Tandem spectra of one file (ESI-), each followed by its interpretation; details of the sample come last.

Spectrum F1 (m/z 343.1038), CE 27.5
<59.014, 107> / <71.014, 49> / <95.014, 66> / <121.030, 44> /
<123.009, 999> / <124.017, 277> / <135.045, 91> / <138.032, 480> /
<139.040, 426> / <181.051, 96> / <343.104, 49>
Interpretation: C15H19O9-; most likely C15H20O9 as [M-H]-. No structure assigned. Likely class: Organooxygen compounds. Confidence 1.00.
Peak assignments: 343.104 C15H19O9- precursor; 181.051 C9H9O4-; 139.040 C7H7O3-; 138.032 C7H6O3-•; 135.045 C8H7O2-; 124.017 C6H4O3-•; 121.030 C7H5O2-; 95.014 C5H3O2-; 71.014 C3H3O2-; 59.014 C2H3O2-
Possible structures for C15H20O9 [M-H]- (probability): COc1cc(OC2OC(COC(C)=O)C(O)C(O)C2O)ccc1O (in silico): 0.08; COc1cc(O)ccc1OC1OC(COC(C)=O)C(O)C(O)C1O (in silico): 0.05; COc1cc(OC2OC(CO)C(O)C(O)C2OC(C)=O)ccc1O (in silico): 0.03; not listed: 0.84

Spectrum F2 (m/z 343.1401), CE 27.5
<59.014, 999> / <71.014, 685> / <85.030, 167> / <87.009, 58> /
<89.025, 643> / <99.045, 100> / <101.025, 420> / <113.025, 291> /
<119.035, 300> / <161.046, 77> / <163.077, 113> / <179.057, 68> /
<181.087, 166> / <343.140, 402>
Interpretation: C16H23O8-; most likely C16H24O8 as [M-H]-. No structure assigned. Confidence 0.99.
Peak assignments: 343.140 C16H23O8- precursor; 181.087 C10H13O3-; 179.057 C6H11O6-; 163.077 C10H11O2-; 161.046 C6H9O5-; 119.035 C4H7O4-; 113.025 C5H5O3-; 101.025 C4H5O3-; 99.045 C5H7O2-; 89.025 C3H5O3-; 87.009 C3H3O3-; 85.030 C4H5O2-; 71.014 C3H3O2-; 59.014 C2H3O2-

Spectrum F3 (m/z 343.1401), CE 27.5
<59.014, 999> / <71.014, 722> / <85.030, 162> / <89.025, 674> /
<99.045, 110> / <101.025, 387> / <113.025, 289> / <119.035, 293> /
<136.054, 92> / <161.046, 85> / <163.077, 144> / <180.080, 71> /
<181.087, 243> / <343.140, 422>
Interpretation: C16H23O8-; most likely C16H24O8 as [M-H]-. No structure assigned. Confidence 0.98.
Peak assignments: 343.140 C16H23O8- precursor; 181.087 C10H13O3-; 163.077 C10H11O2-; 161.046 C6H9O5-; 119.035 C4H7O4-; 113.025 C5H5O3-; 101.025 C4H5O3-; 99.045 C5H7O2-; 89.025 C3H5O3-; 85.030 C4H5O2-; 71.014 C3H3O2-; 59.014 C2H3O2-

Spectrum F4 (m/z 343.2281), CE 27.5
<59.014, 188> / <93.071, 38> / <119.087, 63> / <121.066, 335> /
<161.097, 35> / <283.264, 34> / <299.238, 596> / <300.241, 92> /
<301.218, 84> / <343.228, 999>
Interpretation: C22H31O3-; most likely C22H32O3 as [M-H]-. No structure assigned. Confidence 0.94.
Peak assignments: 343.228 C22H31O3- precursor; 301.218 C20H29O2- loss of C2H2O; 299.238 C21H31O- loss of CO2; 161.097 C11H13O-; 121.066 C8H9O-; 119.087 C9H11-; 93.071 C7H9-; 59.014 C2H3O2-
Possible structures for C22H32O3 [M-H]- (probability): 20-(oxiren-2-yl)icosa-13,15,17,19-tetraenoic acid, O=C(O)CCCCCCCCCCCC=CC=CC=CC=CC1=CO1: 0.19; not listed: 0.81

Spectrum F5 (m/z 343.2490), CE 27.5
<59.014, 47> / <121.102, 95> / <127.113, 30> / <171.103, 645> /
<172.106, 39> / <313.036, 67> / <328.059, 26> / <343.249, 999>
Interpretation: C19H35O5-; most likely C19H36O5 as [M-H]-. No structure assigned. Likely class: Fatty Acyls. Confidence 0.96.
Peak assignments: 343.249 C19H35O5- precursor; 171.103 C9H15O3-; 127.113 C8H15O-; 121.102 C9H13-; 59.014 C2H3O2-
Possible structures for C19H36O5 [M-H]- (probability): 9,13-dihydroxy-10-methoxyoctadec-11-enoic acid, CCCCCC(O)C=CC(OC)C(O)CCCCCCCC(=O)O: 0.30; 9,12-dihydroxy-13-methoxyoctadec-10-enoic acid, CCCCCC(OC)C(O)C=CC(O)CCCCCCCC(=O)O: 0.06; 9,13-dihydroxy-12-methoxyoctadec-10-enoic acid, CCCCCC(O)C(C=CC(O)CCCCCCCC(=O)O)OC: 0.05; not listed: 0.59

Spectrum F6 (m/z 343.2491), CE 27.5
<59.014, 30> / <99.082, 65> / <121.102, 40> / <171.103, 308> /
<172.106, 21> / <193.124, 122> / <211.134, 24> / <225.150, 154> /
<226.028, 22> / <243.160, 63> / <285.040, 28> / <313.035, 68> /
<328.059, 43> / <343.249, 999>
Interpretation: C19H35O5-; most likely C19H36O5 as [M-H]-. No structure assigned. Likely class: Fatty Acyls. Confidence 0.97.
Peak assignments: 343.249 C19H35O5- precursor; 243.160 C13H23O4-; 225.150 C13H21O3-; 211.134 C12H19O3-; 171.103 C9H15O3-; 121.102 C9H13-; 99.082 C6H11O-; 59.014 C2H3O2-
Possible structures for C19H36O5 [M-H]- (probability): 9,13-dihydroxy-12-methoxyoctadec-10-enoic acid, CCCCCC(O)C(C=CC(O)CCCCCCCC(=O)O)OC: 0.30; 9,13-dihydroxy-10-methoxyoctadec-11-enoic acid, CCCCCC(O)C=CC(OC)C(O)CCCCCCCC(=O)O: 0.05; 12,13-dihydroxy-11-methoxy-9-octadecenoic acid, CCCCCC(O)C(O)C(C=CCCCCCCCC(=O)O)OC: 0.04; not listed: 0.61

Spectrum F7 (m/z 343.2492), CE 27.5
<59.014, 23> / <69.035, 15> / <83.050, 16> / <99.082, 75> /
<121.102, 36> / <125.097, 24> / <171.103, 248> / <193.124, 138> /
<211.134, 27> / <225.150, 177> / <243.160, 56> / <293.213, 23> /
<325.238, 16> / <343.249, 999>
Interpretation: C19H35O5-; most likely C19H36O5 as [M-H]-. No structure assigned. Likely class: Fatty Acyls. Confidence 1.00.
Peak assignments: 343.249 C19H35O5- precursor; 325.238 C19H33O4- loss of H2O; 293.213 C18H29O3- loss of CH6O2; 243.160 C13H23O4-; 225.150 C13H21O3-; 211.134 C12H19O3-; 171.103 C9H15O3-; 125.097 C8H13O-; 121.102 C9H13-; 99.082 C6H11O-; 83.050 C5H7O-; 69.035 C4H5O-; 59.014 C2H3O2-
Possible structures for C19H36O5 [M-H]- (probability): 9,13-dihydroxy-12-methoxyoctadec-10-enoic acid, CCCCCC(O)C(C=CC(O)CCCCCCCC(=O)O)OC: 0.30; 9,13-dihydroxy-10-methoxyoctadec-11-enoic acid, CCCCCC(O)C=CC(OC)C(O)CCCCCCCC(=O)O: 0.05; 12,13-dihydroxy-11-methoxy-9-octadecenoic acid, CCCCCC(O)C(O)C(C=CCCCCCCCC(=O)O)OC: 0.04; not listed: 0.61

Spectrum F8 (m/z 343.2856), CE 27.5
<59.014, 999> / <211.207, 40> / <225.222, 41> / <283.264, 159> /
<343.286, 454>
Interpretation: Composition C20H39O4-; not identified further. Confidence 1.00.
Peak assignments: 343.286 C20H39O4- precursor; 283.264 C18H35O2- loss of C2H4O2; 225.222 C15H29O-; 211.207 C14H27O-; 59.014 C2H3O2-

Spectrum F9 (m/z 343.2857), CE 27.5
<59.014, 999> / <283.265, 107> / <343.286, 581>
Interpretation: Composition C20H39O4-; not identified further. Confidence 1.00.
Peak assignments: 343.286 C20H39O4- precursor; 283.265 C18H35O2- loss of C2H4O2; 59.014 C2H3O2-

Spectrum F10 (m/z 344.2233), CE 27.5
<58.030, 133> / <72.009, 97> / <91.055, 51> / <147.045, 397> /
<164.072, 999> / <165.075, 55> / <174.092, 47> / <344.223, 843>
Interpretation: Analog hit: FA 18:1 amide of phenylalanine | [M-H]- | delta -84.0939 | -C6H12. That gives C21H31NO3 ([M-H]-). The scaffold is a hypothesis. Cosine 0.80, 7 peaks.
Peak assignments: 344.223 C21H30NO3- precursor; 164.072 C9H10NO2-; 147.045 C9H7O2-; 91.055 C7H7-

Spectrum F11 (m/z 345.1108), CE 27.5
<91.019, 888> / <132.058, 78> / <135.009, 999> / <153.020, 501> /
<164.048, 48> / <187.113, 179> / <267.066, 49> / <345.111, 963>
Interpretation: No annotation.

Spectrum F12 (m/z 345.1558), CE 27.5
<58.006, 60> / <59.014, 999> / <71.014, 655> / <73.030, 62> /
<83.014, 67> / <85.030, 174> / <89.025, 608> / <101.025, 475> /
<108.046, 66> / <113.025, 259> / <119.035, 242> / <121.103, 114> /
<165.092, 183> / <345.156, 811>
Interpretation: C16H25O8-; most likely C16H26O8 as [M-H]-. No structure assigned. Confidence 0.99.
Peak assignments: 345.156 C16H25O8- precursor; 165.092 C10H13O2-; 121.103 C9H13-; 119.035 C4H7O4-; 113.025 C5H5O3-; 101.025 C4H5O3-; 89.025 C3H5O3-; 85.030 C4H5O2-; 83.014 C4H3O2-; 73.030 C3H5O2-; 71.014 C3H3O2-; 59.014 C2H3O2-

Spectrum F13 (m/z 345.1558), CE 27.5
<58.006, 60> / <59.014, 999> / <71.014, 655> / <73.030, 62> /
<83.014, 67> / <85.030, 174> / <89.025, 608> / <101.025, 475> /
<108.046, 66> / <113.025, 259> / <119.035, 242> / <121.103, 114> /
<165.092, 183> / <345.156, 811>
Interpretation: C16H25O8-; most likely C16H26O8 as [M-H]-. No structure assigned. Confidence 0.99.
Peak assignments: 345.156 C16H25O8- precursor; 165.092 C10H13O2-; 121.103 C9H13-; 119.035 C4H7O4-; 113.025 C5H5O3-; 101.025 C4H5O3-; 89.025 C3H5O3-; 85.030 C4H5O2-; 83.014 C4H3O2-; 73.030 C3H5O2-; 71.014 C3H3O2-; 59.014 C2H3O2-

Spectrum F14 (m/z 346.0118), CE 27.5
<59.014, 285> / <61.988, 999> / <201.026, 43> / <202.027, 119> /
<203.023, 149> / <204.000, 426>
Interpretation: Not annotated.

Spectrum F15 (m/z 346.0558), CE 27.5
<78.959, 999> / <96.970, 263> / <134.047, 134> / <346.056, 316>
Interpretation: Putatively adenosine 5'-monophosphate (C10H14N5O7P, [M-H]-): Nc1ncnc2c1ncn2C1OC(COP(=O)(O)O)C(O)C1O The isomer 3'-AMP (Nc1ncnc2c1ncn2C1OC(CO)C(OP(=O)(O)O)C1O) fits about as well.
Peak assignments: 346.056 C10H13N5O7P- precursor; 134.047 C5H4N5-; 96.970 H2O4P-; 78.959 O3P-

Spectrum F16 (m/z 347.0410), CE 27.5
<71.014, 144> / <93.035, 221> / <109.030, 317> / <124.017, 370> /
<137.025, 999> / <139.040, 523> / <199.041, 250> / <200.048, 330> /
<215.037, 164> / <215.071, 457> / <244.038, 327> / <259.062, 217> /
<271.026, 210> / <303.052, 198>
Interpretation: C16H11O9-; most likely C16H12O9 as [M-H]-. No structure assigned. Confidence 0.99.
Peak assignments: 303.052 C15H11O7- loss of CO2; 259.062 C14H11O5- loss of C2O4; 244.038 C13H8O5-•; 215.071 C13H11O3-; 200.048 C12H8O3-•; 199.041 C12H7O3-; 137.025 C7H5O3-; 124.017 C6H4O3-•; 109.030 C6H5O2-; 93.035 C6H5O-; 71.014 C3H3O2-

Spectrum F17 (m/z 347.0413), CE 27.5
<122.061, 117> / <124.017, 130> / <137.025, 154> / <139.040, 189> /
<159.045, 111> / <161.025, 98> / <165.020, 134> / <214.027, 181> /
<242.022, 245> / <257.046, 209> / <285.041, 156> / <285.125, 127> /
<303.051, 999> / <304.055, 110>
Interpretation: C16H11O9-; most likely C16H12O9 as [M-H]-. No structure assigned. Confidence 0.85.
Peak assignments: 303.051 C15H11O7- loss of CO2; 285.041 C15H9O6- loss of CH2O3; 257.046 C14H9O5- loss of C2H2O4; 165.020 C8H5O4-; 161.025 C9H5O3-; 159.045 C10H7O2-; 137.025 C7H5O3-; 124.017 C6H4O3-•

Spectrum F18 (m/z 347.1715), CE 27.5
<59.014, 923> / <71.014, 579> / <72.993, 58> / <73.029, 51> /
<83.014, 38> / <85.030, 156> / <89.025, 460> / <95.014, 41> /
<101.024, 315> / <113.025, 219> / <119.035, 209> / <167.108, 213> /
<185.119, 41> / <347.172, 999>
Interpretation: C16H27O8-; most likely C16H28O8 as [M-H]-. No structure assigned. Confidence 0.96.
Peak assignments: 347.172 C16H27O8- precursor; 185.119 C10H17O3-; 167.108 C10H15O2-; 119.035 C4H7O4-; 113.025 C5H5O3-; 101.024 C4H5O3-; 95.014 C5H3O2-; 89.025 C3H5O3-; 85.030 C4H5O2-; 83.014 C4H3O2-; 73.029 C3H5O2-; 72.993 C2HO3-; 71.014 C3H3O2-; 59.014 C2H3O2-

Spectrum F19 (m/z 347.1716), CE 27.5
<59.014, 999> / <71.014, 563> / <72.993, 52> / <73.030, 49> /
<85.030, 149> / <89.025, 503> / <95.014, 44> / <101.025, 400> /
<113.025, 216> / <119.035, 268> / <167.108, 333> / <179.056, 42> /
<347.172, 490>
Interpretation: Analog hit: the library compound | CC1=C(COC2OC(CO)C(O)C(O)C2O)C(C(CO)C(=O)O)CC1 | [M-H]- | delta -13.9793 | +H2 -O. Ion C16H27O8-, neutral C16H28O8. Suggests a carbonyl reduced to CH2. Treat the relationship as a lead only.
Peak assignments: 347.172 C16H27O8- precursor; 179.056 C6H11O6-; 167.108 C10H15O2-; 119.035 C4H7O4-; 113.025 C5H5O3-; 101.025 C4H5O3-; 95.014 C5H3O2-; 89.025 C3H5O3-; 85.030 C4H5O2-; 73.030 C3H5O2-; 72.993 C2HO3-; 71.014 C3H3O2-; 59.014 C2H3O2-

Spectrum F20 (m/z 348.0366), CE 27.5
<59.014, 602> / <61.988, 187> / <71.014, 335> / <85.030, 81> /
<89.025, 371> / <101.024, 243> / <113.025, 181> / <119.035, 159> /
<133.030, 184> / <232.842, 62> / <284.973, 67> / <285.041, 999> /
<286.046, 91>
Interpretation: Level 4: C15H10NO9-.
Peak assignments: 133.030 C8H5O2-; 113.025 C5H5O3-; 71.014 C3H3O2-; 59.014 C2H3O2-

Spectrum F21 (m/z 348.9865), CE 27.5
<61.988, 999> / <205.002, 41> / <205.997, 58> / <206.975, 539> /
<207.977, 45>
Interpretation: Not annotated.

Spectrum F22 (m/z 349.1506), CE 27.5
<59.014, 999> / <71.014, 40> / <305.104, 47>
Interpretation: Composition C15H25O9-; not identified further. Confidence 0.99.
Peak assignments: 71.014 C3H3O2-; 59.014 C2H3O2-

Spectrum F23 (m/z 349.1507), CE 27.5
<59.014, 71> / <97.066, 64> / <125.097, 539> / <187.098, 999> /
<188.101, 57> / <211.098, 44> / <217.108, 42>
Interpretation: Composition C15H25O9-; not identified further. Likely class: Fatty Acyls. Confidence 1.00.
Peak assignments: 217.108 C10H17O5-; 211.098 C11H15O4-; 187.098 C9H15O4-; 125.097 C8H13O-; 97.066 C6H9O-; 59.014 C2H3O2-

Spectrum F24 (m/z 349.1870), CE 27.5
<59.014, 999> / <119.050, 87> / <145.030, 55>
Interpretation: Composition C16H29O8-; not identified further. Likely class: Fatty Acyls. Confidence 1.00.
Peak assignments: 145.030 C9H5O2-; 119.050 C8H7O-; 59.014 C2H3O2-

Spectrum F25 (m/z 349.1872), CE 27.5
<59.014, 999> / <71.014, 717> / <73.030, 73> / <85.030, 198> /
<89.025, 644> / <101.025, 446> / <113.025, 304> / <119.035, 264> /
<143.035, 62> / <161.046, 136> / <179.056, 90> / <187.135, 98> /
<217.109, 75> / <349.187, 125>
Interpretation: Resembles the [M-H]- spectrum of 2-(6-hydroxy-2,6-dimethylocta-2,7-dienoxy)-6-(hydroxymethyl)oxane-3,4,5-triol (C=CC(C)(O)CCC=C(C)COC1OC(CO)C(O)C(O)C1O, m/z 331.1762); the precursor differs by +H2O. Ion formula C16H29O8-. Most simply water added: a hydrated form, or a less dehydrated ion of the same compound, position undetermined.
Peak assignments: 349.187 C16H29O8- precursor; 187.135 C10H19O3-; 179.056 C6H11O6-; 161.046 C6H9O5-; 143.035 C6H7O4-; 119.035 C4H7O4-; 113.025 C5H5O3-; 101.025 C4H5O3-; 89.025 C3H5O3-; 85.030 C4H5O2-; 73.030 C3H5O2-; 71.014 C3H3O2-; 59.014 C2H3O2-

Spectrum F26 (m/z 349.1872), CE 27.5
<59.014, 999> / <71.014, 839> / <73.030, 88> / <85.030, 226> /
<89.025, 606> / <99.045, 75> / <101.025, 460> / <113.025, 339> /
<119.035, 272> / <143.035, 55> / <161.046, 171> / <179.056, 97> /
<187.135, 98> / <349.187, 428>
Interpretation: Level 3: related to the [M-H]- ion of 2-(6-hydroxy-2,6-dimethylocta-2,7-dienoxy)-6-(hydroxymethyl)oxane-3,4,5-triol, C=CC(C)(O)CCC=C(C)COC1OC(CO)C(O)C(O)C1O, with +H2O (+18.0106 Da). That gives C16H29O8-. Suggests water added: a hydrated form, or a less dehydrated ion of the same compound.
Peak assignments: 349.187 C16H29O8- precursor; 187.135 C10H19O3-; 179.056 C6H11O6-; 161.046 C6H9O5-; 143.035 C6H7O4-; 119.035 C4H7O4-; 113.025 C5H5O3-; 101.025 C4H5O3-; 89.025 C3H5O3-; 85.030 C4H5O2-; 73.030 C3H5O2-; 71.014 C3H3O2-; 59.014 C2H3O2-

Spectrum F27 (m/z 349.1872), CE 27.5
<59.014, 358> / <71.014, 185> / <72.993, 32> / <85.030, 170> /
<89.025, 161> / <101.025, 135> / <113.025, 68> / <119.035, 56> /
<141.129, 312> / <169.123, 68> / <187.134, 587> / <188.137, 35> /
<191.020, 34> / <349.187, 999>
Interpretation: Composition C16H29O8-; not identified further. Likely class: Fatty Acyls. Confidence 1.00.
Peak assignments: 349.187 C16H29O8- precursor; 191.020 C6H7O7-; 187.134 C10H19O3-; 169.123 C10H17O2-; 141.129 C9H17O-; 119.035 C4H7O4-; 113.025 C5H5O3-; 101.025 C4H5O3-; 89.025 C3H5O3-; 85.030 C4H5O2-; 72.993 C2HO3-; 71.014 C3H3O2-; 59.014 C2H3O2-

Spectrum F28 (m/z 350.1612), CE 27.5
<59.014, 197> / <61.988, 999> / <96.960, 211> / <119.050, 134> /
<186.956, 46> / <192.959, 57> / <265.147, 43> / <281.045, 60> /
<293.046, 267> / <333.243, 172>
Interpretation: Composition C18H24NO6-; not identified further. Confidence 1.00.
Peak assignments: 119.050 C8H7O-; 59.014 C2H3O2-

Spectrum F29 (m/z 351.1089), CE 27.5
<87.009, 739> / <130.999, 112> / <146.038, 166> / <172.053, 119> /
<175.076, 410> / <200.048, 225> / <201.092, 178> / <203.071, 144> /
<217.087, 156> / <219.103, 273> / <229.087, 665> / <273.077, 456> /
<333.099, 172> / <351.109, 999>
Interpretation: C17H19O8-; most likely C17H20O8 as [M-H]-. No structure assigned. Confidence 0.99.
Peak assignments: 351.109 C17H19O8- precursor; 333.099 C17H17O7- loss of H2O; 273.077 C15H13O5- loss of C2H6O3; 229.087 C14H13O3-; 219.103 C13H15O3-; 217.087 C13H13O3-; 203.071 C12H11O3-; 201.092 C13H13O2-; 200.048 C12H8O3-•; 175.076 C11H11O2-; 172.053 C11H8O2-•; 146.038 C9H6O2-•; 130.999 C4H3O5-; 87.009 C3H3O3-

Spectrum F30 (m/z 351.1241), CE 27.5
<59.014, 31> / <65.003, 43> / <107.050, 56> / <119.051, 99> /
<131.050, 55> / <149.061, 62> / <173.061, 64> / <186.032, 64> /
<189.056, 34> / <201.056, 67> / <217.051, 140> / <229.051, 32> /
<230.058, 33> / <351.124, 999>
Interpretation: Composition C21H19O5-; not identified further. Confidence 1.00.
Peak assignments: 351.124 C21H19O5- precursor; 230.058 C13H10O4-•; 229.051 C13H9O4-; 217.051 C12H9O4-; 201.056 C12H9O3-; 189.056 C11H9O3-; 186.032 C11H6O3-•; 173.061 C11H9O2-; 149.061 C9H9O2-; 131.050 C9H7O-; 119.051 C8H7O-; 107.050 C7H7O-; 65.003 C4HO-; 59.014 C2H3O2-

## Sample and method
Organism listed for the study: Rhynchosia volubilis
MS platform: Q Exactive
Dataset: Reference metabolome of Rhynchosia volubilis, several tissues, redundant spectra removed
